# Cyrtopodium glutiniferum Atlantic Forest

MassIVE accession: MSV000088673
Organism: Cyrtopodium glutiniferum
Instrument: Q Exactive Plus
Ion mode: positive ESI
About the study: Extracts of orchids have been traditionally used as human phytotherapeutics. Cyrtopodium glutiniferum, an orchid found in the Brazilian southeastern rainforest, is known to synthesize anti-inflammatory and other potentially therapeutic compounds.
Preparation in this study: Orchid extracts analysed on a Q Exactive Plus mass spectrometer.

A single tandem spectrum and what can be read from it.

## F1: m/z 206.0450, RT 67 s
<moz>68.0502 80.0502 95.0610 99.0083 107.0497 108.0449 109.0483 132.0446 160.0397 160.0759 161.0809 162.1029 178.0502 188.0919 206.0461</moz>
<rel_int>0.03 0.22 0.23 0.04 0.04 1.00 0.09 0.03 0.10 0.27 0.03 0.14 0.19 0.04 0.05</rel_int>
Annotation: The ion is C10H8NO4+. Confidence 0.99.
Fragment ions: 206.0461 C10H8NO4+ precursor; 178.0502 C9H8NO3+ loss of CO; 160.0397 C9H6NO2+ loss of CH2O2; 108.0449 C6H6NO+ loss of C4H2O3; 107.0497 C7H7O+ loss of C3HNO3
